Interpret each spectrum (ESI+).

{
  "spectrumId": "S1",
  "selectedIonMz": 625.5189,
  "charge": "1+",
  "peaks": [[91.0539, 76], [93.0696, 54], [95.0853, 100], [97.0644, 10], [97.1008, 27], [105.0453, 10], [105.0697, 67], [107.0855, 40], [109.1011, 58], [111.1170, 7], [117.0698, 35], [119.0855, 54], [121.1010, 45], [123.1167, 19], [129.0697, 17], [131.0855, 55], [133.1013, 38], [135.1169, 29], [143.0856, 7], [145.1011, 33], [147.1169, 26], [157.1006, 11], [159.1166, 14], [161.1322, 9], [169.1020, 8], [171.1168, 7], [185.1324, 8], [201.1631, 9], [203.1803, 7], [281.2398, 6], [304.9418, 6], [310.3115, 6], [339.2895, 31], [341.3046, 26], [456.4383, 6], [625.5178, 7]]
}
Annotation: C41H69O4+; most likely C41H70O5 as [M+H-H2O]+. No structure assigned. Likely class: Glycerolipids. Retention 46.6 min.
Peaks:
m/z 91.0539 C7H7+
m/z 93.0696 C7H9+
m/z 95.0853 C7H11+
m/z 97.0644 C6H9O+
m/z 97.1008 C7H13+
m/z 105.0697 C8H9+
m/z 107.0855 C8H11+
m/z 109.1011 C8H13+
m/z 111.1170 C8H15+
m/z 117.0698 C9H9+
m/z 119.0855 C9H11+
m/z 121.1010 C9H13+
m/z 123.1167 C9H15+
m/z 129.0697 C10H9+
m/z 131.0855 C10H11+
m/z 133.1013 C10H13+
m/z 135.1169 C10H15+
m/z 143.0856 C11H11+
m/z 145.1011 C11H13+
m/z 147.1169 C11H15+
m/z 157.1006 C12H13+
m/z 159.1166 C12H15+
m/z 161.1322 C12H17+
m/z 169.1020 C13H13+
m/z 171.1168 C13H15+
m/z 185.1324 C14H17+
m/z 201.1631 C15H21+
m/z 203.1803 C15H23+
m/z 339.2895 C21H39O3+
m/z 341.3046 C21H41O3+
m/z 625.5178 C41H69O4+ (precursor)

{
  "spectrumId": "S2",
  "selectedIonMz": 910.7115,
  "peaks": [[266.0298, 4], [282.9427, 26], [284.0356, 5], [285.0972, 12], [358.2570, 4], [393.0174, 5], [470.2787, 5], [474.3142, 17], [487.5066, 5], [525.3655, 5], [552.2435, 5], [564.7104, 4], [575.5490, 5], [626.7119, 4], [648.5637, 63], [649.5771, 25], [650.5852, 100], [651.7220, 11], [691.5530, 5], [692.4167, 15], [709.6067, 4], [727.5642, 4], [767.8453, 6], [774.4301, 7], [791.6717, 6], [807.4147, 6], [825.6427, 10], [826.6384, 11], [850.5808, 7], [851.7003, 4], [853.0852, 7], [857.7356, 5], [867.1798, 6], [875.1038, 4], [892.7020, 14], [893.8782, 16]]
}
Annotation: Not annotated. Retention 45.8 min.

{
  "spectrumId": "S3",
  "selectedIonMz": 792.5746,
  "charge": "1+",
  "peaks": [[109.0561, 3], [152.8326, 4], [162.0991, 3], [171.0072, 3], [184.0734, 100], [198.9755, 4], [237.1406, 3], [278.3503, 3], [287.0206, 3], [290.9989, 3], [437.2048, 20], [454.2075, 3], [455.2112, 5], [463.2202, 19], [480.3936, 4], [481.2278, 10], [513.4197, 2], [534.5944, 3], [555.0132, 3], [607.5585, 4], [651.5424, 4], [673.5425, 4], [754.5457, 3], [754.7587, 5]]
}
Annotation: C42H83NO10P+; most likely C42H82NO10P as [M+H]+. No structure assigned. Likely class: Glycerophospholipids. Retention 46.1 min.
Peaks:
m/z 184.0734 C5H15NO4P+

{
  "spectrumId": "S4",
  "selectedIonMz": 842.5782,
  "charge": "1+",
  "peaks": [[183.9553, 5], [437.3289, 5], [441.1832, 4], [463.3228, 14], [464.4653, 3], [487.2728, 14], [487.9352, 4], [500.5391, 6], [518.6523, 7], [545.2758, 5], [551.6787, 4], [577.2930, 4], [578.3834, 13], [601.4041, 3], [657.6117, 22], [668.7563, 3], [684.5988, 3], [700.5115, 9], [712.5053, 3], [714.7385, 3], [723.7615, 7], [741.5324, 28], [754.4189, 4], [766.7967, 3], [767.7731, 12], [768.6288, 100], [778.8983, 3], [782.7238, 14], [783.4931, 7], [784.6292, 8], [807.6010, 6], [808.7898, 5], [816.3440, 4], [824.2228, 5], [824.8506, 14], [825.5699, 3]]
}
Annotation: Unknown. Retention 46.4 min.

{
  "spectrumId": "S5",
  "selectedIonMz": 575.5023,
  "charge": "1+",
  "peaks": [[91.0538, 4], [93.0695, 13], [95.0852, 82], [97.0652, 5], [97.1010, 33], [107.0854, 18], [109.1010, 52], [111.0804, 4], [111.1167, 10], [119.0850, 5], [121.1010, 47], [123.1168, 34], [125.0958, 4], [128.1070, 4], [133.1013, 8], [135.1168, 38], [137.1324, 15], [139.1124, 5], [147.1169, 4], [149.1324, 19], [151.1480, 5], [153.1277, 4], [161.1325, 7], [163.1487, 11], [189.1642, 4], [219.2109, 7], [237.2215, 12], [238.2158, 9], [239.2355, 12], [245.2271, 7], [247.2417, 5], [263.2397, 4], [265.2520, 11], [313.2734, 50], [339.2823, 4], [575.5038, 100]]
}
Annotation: The ion is C37H67O4+. Likely class: Glycerolipids. Retention 46.0 min.
Peaks:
m/z 91.0538 C7H7+
m/z 93.0695 C7H9+
m/z 95.0852 C7H11+
m/z 97.0652 C6H9O+
m/z 97.1010 C7H13+
m/z 107.0854 C8H11+
m/z 109.1010 C8H13+
m/z 111.0804 C7H11O+
m/z 111.1167 C8H15+
m/z 119.0850 C9H11+
m/z 121.1010 C9H13+
m/z 123.1168 C9H15+
m/z 125.0958 C8H13O+
m/z 133.1013 C10H13+
m/z 135.1168 C10H15+
m/z 137.1324 C10H17+
m/z 139.1124 C9H15O+
m/z 147.1169 C11H15+
m/z 149.1324 C11H17+
m/z 151.1480 C11H19+
m/z 153.1277 C10H17O+
m/z 161.1325 C12H17+
m/z 163.1487 C12H19+
m/z 189.1642 C14H21+
m/z 219.2109 C16H27+
m/z 237.2215 C16H29O+
m/z 245.2271 C18H29+
m/z 247.2417 C18H31+
m/z 265.2520 C18H33O+
m/z 313.2734 C19H37O3+
m/z 575.5038 C37H67O4+ (precursor)

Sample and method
Organism or sample type: Homo sapiens
Instrument: LTQ Orbitrap Velos
Method: lipidomics, positive mode
Material: Calu-3 2B4 cells
Treatment: MERS-CoV delta35 mutant infection
Time: 12 hours
Data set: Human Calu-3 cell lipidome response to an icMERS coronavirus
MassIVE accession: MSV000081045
